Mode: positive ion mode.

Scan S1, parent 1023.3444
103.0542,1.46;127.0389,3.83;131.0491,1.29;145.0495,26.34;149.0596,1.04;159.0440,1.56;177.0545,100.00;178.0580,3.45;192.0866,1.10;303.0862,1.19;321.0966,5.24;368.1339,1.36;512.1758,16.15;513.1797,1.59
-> Main product ions: 512.1758 C23H30NO12+, 321.0966 C16H17O7+, 177.0545 C10H9O3+, 145.0495 C6H9O4+. The ion is C46H59N2O24+. Class: Organooxygen compounds. Confidence 0.90. Elutes at 2.0 min.
Ranked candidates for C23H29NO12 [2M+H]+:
- Hygromycin A, CC(=O)C1OC(Oc2ccc(C=C(C)C(=O)NC3C(O)C(O)C4OCOC4C3O)cc2O)C(O)C1O, p=0.30
- CC(=O)C1OC(Oc2cc(C=C(C)C(=O)NC3C(O)C(O)C4OCOC4C3O)ccc2O)C(O)C1O, p=0.05
- none of these, p=0.65

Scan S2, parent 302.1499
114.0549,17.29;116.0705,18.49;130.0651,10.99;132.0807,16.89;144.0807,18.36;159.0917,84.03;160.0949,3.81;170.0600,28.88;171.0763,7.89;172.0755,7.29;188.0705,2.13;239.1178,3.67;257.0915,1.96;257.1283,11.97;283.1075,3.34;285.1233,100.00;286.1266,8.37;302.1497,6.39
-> Fragment formulas: 285.1233 C16H17N2O3+, 170.0600 C11H8NO+, 159.0917 C10H11N2+. trp-pro, C16H19N3O3, [M+H]+, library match (level 2). SMILES NC(Cc1c[nH]c2ccccc12)C(=O)N1CCCC1C(=O)O. Class: Organic acids and derivatives > Carboxylic acids and derivatives. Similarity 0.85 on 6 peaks. Elutes at 2.4 min.

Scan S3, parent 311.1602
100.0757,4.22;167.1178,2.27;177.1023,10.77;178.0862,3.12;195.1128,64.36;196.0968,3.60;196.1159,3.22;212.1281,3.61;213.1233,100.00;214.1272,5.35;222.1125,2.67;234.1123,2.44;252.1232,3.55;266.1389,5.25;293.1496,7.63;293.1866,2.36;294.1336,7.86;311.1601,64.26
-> Peaks explained: 213.1233 C10H17N2O3+, 195.1128 C10H15N2O2+, 177.1023 C10H13N2O+. The ion is C15H23N2O5+. Confidence 0.99. Elutes at 2.5 min.

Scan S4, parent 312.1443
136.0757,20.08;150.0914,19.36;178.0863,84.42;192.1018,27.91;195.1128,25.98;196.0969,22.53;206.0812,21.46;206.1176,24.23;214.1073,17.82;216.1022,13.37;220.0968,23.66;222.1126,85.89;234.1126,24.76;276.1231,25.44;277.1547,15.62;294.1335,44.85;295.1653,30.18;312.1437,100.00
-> Peaks explained: 294.1335 C15H20NO5+, 276.1231 C15H18NO4+, 234.1126 C13H16NO3+, 222.1126 C12H16NO3+, 192.1018 C11H14NO2+, 178.0863 C10H12NO2+. The ion is C15H22NO6+. Confidence 1.00. Elutes at 1.6 min.

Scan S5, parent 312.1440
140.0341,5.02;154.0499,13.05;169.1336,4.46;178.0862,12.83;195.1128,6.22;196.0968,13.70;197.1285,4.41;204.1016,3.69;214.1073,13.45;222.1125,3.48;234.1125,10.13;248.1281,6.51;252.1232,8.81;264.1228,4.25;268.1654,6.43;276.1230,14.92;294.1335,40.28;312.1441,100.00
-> Assigned ions: 294.1335 C15H20NO5+, 276.1230 C15H18NO4+, 214.1073 C10H16NO4+, 196.0968 C10H14NO3+, 178.0862 C10H12NO2+, 154.0499 C7H8NO3+. The ion is C15H22NO6+. Confidence 1.00. Elutes at 1.1 min.

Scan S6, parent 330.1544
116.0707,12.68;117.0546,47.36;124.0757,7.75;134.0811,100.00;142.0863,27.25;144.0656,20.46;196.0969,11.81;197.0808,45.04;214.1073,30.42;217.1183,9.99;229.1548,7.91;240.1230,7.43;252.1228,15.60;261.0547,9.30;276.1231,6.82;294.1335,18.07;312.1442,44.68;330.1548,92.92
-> Main product ions: 197.0808 C10H13O4+, 134.0811 C5H12NO3+, 117.0546 C5H9O3+. Likely formula C15H23NO7 ([M+H]+, ion C15H24NO7+). Confidence 0.88. Elutes at 1.1 min.

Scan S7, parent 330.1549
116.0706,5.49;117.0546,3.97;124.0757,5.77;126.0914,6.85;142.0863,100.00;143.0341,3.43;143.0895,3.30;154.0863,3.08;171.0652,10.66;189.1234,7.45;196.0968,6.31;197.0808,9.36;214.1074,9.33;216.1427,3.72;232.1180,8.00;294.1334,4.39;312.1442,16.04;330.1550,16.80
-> Assigned ions: 312.1442 C15H22NO6+, 171.0652 C8H11O4+, 142.0863 C7H12NO2+. Ion formula probably C15H24NO7+. Confidence 0.71. Elutes at 1.9 min.

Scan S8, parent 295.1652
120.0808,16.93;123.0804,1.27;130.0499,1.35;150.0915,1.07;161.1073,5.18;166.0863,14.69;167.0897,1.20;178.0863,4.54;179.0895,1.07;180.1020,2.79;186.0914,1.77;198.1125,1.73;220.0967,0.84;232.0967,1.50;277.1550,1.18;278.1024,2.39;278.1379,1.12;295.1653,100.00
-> Fragment formulas: 166.0863 C9H12NO2+, 120.0808 C8H10N+. The ion is C15H23N2O4+. Confidence 0.96. Elutes at 1.6 min.

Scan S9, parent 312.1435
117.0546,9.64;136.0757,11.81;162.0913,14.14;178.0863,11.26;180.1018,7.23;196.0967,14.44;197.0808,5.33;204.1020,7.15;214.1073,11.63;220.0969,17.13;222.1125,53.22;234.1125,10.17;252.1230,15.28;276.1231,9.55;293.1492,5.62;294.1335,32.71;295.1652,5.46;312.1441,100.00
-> Peaks explained: 294.1335 C15H20NO5+, 222.1125 C12H16NO3+, 220.0969 C12H14NO3+. Likely formula C15H21NO6 ([M+H]+, ion C15H22NO6+). Confidence 0.83. Elutes at 1.8 min.

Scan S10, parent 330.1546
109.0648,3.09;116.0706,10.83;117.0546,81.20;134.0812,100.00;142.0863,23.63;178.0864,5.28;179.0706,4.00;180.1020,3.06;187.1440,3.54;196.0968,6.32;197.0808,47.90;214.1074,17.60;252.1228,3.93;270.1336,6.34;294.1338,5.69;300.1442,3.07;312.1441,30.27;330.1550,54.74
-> Fragments: 312.1441 C15H22NO6+, 197.0808 C10H13O4+, 134.0812 C5H12NO3+, 117.0546 C5H9O3+. The ion is C15H24NO7+. Confidence 0.99. Elutes at 1.6 min.

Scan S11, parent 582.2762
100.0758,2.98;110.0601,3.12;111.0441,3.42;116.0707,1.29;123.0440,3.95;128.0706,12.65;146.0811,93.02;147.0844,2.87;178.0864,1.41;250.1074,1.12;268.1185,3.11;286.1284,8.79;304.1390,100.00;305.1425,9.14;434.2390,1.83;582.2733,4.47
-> Main product ions: 304.1390 C13H22NO7+, 286.1284 C13H20NO6+. Formula only (level 4): ion C25H44NO14+; adduct uncertain. Elutes at 2.5 min.

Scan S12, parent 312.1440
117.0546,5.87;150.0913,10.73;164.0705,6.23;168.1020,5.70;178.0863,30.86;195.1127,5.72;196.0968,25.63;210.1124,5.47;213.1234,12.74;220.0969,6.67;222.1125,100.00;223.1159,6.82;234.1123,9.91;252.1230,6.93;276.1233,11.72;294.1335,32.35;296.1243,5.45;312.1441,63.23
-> Assigned ions: 294.1335 C15H20NO5+, 222.1125 C12H16NO3+, 196.0968 C10H14NO3+, 178.0863 C10H12NO2+. Likely formula C15H21NO6 ([M+H]+, ion C15H22NO6+). Confidence 0.83. Elutes at 2.0 min.

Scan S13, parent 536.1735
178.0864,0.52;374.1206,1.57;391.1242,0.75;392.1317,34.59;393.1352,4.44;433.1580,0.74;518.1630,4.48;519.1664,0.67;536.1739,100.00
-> Peaks explained: 518.1630 C23H29NNaO11+, 392.1317 C17H23NNaO8+, 374.1206 C17H21NNaO7+. Likely formula C23H31NO12 ([M+Na]+, ion C23H31NNaO12+). Confidence 0.96. Elutes at 1.6 min.
Ranked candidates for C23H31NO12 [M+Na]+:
- Methoxyhygromycin A, COC1C(O)C(O)C(NC(=O)C(C)=Cc2ccc(OC3OC(C(C)=O)C(O)C3O)c(O)c2)C(O)C1O, p=0.43
- CC(=O)C1OC(Oc2ccc(CC(C)C(=O)NC3C(O)C(O)C4OCOC4C3O)cc2O)C(O)C1O (in silico), p=0.04
- none of these, p=0.53

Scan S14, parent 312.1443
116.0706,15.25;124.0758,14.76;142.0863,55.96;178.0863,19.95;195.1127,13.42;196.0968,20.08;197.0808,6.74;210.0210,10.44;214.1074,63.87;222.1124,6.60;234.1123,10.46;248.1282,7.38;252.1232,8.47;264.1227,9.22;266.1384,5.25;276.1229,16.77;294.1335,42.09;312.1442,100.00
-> Assigned ions: 294.1335 C15H20NO5+, 214.1074 C10H16NO4+, 196.0968 C10H14NO3+, 142.0863 C7H12NO2+. Likely formula C15H21NO6 ([M+H]+, ion C15H22NO6+). Confidence 0.86. Elutes at 1.3 min.

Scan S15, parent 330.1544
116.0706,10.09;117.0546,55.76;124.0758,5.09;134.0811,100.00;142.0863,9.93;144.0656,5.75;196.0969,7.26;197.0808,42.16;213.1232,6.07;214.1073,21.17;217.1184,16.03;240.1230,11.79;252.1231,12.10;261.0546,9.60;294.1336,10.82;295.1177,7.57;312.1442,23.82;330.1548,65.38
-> Fragments: 312.1442 C15H22NO6+, 197.0808 C10H13O4+, 134.0811 C5H12NO3+, 117.0546 C5H9O3+. The ion is C15H24NO7+. Confidence 0.99. Elutes at 1.1 min.

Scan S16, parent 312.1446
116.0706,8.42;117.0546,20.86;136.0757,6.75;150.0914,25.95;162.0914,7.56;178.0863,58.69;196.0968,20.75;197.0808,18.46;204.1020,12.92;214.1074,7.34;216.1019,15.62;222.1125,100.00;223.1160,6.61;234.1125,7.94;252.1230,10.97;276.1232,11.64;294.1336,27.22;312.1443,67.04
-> Main product ions: 222.1125 C12H16NO3+, 178.0863 C10H12NO2+. Likely formula C15H21NO6 ([M+H]+, ion C15H22NO6+). Confidence 0.83. Elutes at 2.2 min.

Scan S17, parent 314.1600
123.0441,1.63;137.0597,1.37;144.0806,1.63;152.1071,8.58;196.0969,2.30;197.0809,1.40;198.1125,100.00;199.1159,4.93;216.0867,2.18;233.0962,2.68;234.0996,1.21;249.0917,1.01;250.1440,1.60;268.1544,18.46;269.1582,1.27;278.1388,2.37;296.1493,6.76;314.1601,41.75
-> Fragments: 268.1544 C14H22NO4+, 198.1125 C10H16NO3+. Likely formula C15H23NO6 ([M+H]+, ion C15H24NO6+). Confidence 0.92. Elutes at 2.7 min.

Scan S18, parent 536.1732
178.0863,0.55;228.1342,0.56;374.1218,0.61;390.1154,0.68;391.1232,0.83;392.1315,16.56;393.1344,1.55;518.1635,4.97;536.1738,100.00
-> Peaks explained: 518.1635 C23H29NNaO11+, 392.1315 C17H23NNaO8+. Likely formula C23H31NO12 ([M+Na]+, ion C23H31NNaO12+). Class: Organooxygen compounds. Confidence 0.96. Elutes at 1.8 min.
Ranked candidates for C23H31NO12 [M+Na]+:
- Methoxyhygromycin A, COC1C(O)C(O)C(NC(=O)C(C)=Cc2ccc(OC3OC(C(C)=O)C(O)C3O)c(O)c2)C(O)C1O, p=0.43
- CC(=O)C1OC(Oc2ccc(CC(C)C(=O)NC3C(O)C(O)C4OCOC4C3O)cc2O)C(O)C1O (in silico), p=0.04
- none of these, p=0.53

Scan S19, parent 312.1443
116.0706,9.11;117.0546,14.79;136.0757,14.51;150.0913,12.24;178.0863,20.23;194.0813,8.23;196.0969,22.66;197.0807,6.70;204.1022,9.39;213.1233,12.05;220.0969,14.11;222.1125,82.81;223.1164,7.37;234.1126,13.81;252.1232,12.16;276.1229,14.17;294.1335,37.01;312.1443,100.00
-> Main product ions: 294.1335 C15H20NO5+, 222.1125 C12H16NO3+, 196.0969 C10H14NO3+, 178.0863 C10H12NO2+, 136.0757 C8H10NO+, 117.0546 C5H9O3+. The ion is C15H22NO6+. Confidence 1.00. Elutes at 1.9 min.

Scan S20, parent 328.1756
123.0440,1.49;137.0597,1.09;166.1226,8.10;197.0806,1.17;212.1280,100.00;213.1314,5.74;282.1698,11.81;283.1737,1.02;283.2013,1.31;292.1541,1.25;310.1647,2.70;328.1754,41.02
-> Peaks explained: 282.1698 C15H24NO4+, 212.1280 C11H18NO3+. Likely formula C16H25NO6 ([M+H]+, ion C16H26NO6+). Confidence 0.93. Elutes at 3.1 min.

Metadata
Organism or sample type: Streptomyces sp.
Acquired on: Q Exactive
Run details: method: C18 reversed phase, positive mode DDA, Q Exactive; material: culture extract; extract: methanol; medium: ISP-2 agar; time: 14 days
Title: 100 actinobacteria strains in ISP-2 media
